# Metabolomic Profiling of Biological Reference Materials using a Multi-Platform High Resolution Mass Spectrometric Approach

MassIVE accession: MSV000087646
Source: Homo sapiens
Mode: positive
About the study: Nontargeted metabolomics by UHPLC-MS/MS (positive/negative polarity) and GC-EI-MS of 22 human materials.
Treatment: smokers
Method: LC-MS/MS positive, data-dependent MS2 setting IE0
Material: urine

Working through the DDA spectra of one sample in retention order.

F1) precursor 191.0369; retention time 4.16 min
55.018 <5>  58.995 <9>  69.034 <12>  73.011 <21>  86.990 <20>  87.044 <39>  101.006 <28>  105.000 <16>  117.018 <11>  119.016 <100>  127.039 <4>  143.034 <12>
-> Composition C7H11O4S+; not identified further.
Assigned peaks: 55.018 C3H3O+; 58.995 C2H3S+; 69.034 C4H5O+; 73.011 C3H5S+; 86.990 C3H3OS+; 87.044 C4H7O2+; 101.006 C4H5OS+ loss of C3H6O3; 105.000 C3H5O2S+ loss of C4H6O2; 117.018 C4H5O4+ loss of C3H6S; 119.016 C4H7O2S+ loss of C3H4O2; 127.039 C6H7O3+ loss of CH4OS; 143.034 C6H7O4+ loss of CH4S

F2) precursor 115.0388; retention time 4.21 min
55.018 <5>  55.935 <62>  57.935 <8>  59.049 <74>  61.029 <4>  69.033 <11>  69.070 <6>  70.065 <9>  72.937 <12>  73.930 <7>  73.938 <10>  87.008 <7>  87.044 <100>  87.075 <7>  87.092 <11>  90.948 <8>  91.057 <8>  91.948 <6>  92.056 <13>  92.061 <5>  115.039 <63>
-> Likely formula C5H6O3 ([M+H]+, ion C5H7O3+).
Assigned peaks: 55.018 C3H3O+ loss of C2H4O2; 59.049 C3H7O+ loss of C2O2; 61.029 C2H5O2+ loss of C3H2O; 69.033 C4H5O+ loss of CH2O2; 87.008 C3H3O3+ loss of C2H4; 87.044 C4H7O2+ loss of CO; 115.039 C5H7O3+ (precursor)
Structure candidates for C5H6O3 [M+H]+, most likely first: glutaric anhydride, O=C1CCCC(=O)O1 (0.39); something else (0.61)

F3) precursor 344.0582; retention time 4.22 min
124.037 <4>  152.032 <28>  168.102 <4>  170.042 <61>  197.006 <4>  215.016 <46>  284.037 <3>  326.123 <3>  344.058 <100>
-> Likely formula C11H15NO10 ([M+Na]+, ion C11H15NNaO10+). Class: Carboxylic acids and derivatives.
Assigned peaks: 124.037 C4H7NNaO2+; 152.032 C5H7NNaO3+; 170.042 C5H9NNaO4+; 197.006 C6H6NaO6+; 215.016 C6H8NaO7+; 284.037 C9H11NNaO8+ loss of C2H4O2; 344.058 C11H15NNaO10+ (precursor)
Structure candidates for C11H15NO10 [M+Na]+, most likely first: O=C(O)CCC(NC(=O)CC(O)(CC(=O)O)C(=O)O)C(=O)O (0.16); O=C(O)CCC(NC(=O)C(O)(CC(=O)O)CC(=O)O)C(=O)O (0.05); NC(CCC(=O)OC(CC(=O)O)(CC(=O)O)C(=O)O)C(=O)O (0.05); NC(CCC(=O)O)C(=O)OC(CC(=O)O)(CC(=O)O)C(=O)O (0.04); something else (0.70)

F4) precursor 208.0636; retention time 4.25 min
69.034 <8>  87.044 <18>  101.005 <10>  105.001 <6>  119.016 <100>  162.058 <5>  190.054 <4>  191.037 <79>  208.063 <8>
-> Composition C7H14NO4S+; not identified further. Class: Carboxylic acids and derivatives.
Assigned peaks: 69.034 C4H5O+; 87.044 C4H7O2+; 101.005 C4H5OS+; 105.001 C3H5O2S+; 119.016 C4H7O2S+ loss of C3H7NO2; 162.058 C6H12NO2S+ loss of CH2O2; 190.054 C7H12NO3S+ loss of H2O; 191.037 C7H11O4S+ loss of NH3; 208.063 C7H14NO4S+ (precursor)

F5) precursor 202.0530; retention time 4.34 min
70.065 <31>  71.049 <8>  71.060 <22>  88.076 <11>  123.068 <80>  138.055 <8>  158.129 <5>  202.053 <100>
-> Likely formula C8H11NO3S ([M+H]+, ion C8H12NO3S+).
Assigned peaks: 70.065 C4H8N+; 71.049 C4H7O+; 88.076 C4H10NO+; 123.068 C7H9NO+•; 138.055 C7H8NO2+ loss of CH4OS; 202.053 C8H12NO3S+ (precursor)

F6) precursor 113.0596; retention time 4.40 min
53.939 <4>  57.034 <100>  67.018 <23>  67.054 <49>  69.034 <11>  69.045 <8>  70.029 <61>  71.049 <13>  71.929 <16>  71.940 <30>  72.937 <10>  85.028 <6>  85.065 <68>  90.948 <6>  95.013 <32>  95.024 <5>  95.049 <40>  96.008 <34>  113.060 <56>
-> Composition C6H9O2+; not identified further.
Assigned peaks: 57.034 C3H5O+ loss of C3H4O; 67.018 C4H3O+ loss of C2H6O; 67.054 C5H7+ loss of CH2O2; 69.034 C4H5O+ loss of C2H4O; 71.049 C4H7O+ loss of C2H2O; 85.028 C4H5O2+ loss of C2H4; 85.065 C5H9O+ loss of CO; 95.049 C6H7O+ loss of H2O; 113.060 C6H9O2+ (precursor)

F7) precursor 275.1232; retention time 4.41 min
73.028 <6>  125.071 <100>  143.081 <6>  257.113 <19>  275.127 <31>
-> Likely formula C11H18N2O6 ([M+H]+, ion C11H19N2O6+).
Assigned peaks: 73.028 C3H5O2+; 125.071 C6H9N2O+; 143.081 C6H11N2O2+; 257.113 C11H17N2O5+ loss of H2O

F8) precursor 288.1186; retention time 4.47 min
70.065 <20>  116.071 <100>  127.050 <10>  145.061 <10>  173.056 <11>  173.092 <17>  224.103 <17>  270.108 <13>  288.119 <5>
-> Likely formula C11H17N3O6 ([M+H]+, ion C11H18N3O6+).
Assigned peaks: 70.065 C4H8N+; 116.071 C5H10NO2+; 127.050 C5H7N2O2+; 145.061 C5H9N2O3+; 173.056 C6H9N2O4+; 173.092 C7H13N2O3+; 224.103 C10H14N3O3+ loss of CH2O2 + H2O; 270.108 C11H16N3O5+ loss of H2O; 288.119 C11H18N3O6+ (precursor)
Structure candidates for C11H17N3O6 [M+H]+, most likely first: Asp-Gly-Pro, NC(CC(=O)O)C(=O)NCC(=O)N1CCCC1C(=O)O (0.27); NC(CC(=O)NCC(=O)N1CCCC1C(=O)O)C(=O)O (in silico) (0.09); something else (0.64)

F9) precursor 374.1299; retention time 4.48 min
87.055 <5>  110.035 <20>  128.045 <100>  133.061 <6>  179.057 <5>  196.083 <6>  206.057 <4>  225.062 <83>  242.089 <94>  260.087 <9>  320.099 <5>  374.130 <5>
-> Likely formula C13H19N5O8 ([M+H]+, ion C13H20N5O8+). Class: Purine nucleosides.
Assigned peaks: 87.055 C3H7N2O+; 110.035 C4H4N3O+; 128.045 C4H6N3O2+; 133.061 C4H9N2O3+; 179.057 C7H7N4O2+; 196.083 C7H10N5O2+; 225.062 C8H9N4O4+; 242.089 C8H12N5O4+; 260.087 C9H14N3O6+; 320.099 C13H14N5O5+ loss of 3 H2O; 374.130 C13H20N5O8+ (precursor)
Structure candidates for C13H19N5O8 [M+H]+, most likely first: NC(=O)CC(NC(=O)c1ncn(C2OC(CO)C(O)C2O)c1N)C(=O)O (in silico) (0.20); Nc1c(C(=O)NC(=O)CC(N)C(=O)O)ncn1C1OC(CO)C(O)C1O (in silico) (0.03); something else (0.77)

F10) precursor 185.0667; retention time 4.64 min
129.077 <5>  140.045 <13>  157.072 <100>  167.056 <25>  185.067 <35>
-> Composition C6H9N4O3+; not identified further. Class: Diazines. May be an in-source fragment.
Assigned peaks: 129.077 C4H9N4O+ loss of C2O2; 140.045 C5H6N3O2+ loss of CH3NO; 157.072 C5H9N4O2+ loss of CO; 167.056 C6H7N4O2+ loss of H2O; 185.067 C6H9N4O3+ (precursor)

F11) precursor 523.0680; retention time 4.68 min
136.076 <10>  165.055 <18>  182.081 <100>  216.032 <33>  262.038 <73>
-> Composition C18H23N2O12S2+; not identified further. Class: Carboxylic acids and derivatives.
Assigned peaks: 136.076 C8H10NO+; 165.055 C9H9O3+; 182.081 C9H12NO3+; 216.032 C8H10NO4S+; 262.038 C9H12NO6S+

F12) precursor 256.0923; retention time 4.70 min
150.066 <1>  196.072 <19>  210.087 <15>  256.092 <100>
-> Likely formula C10H13N3O5 ([M+H]+, ion C10H14N3O5+).
Assigned peaks: 150.066 C7H8N3O+; 196.072 C8H10N3O3+ loss of C2H4O2; 210.087 C9H12N3O3+ loss of CH2O2; 256.092 C10H14N3O5+ (precursor)
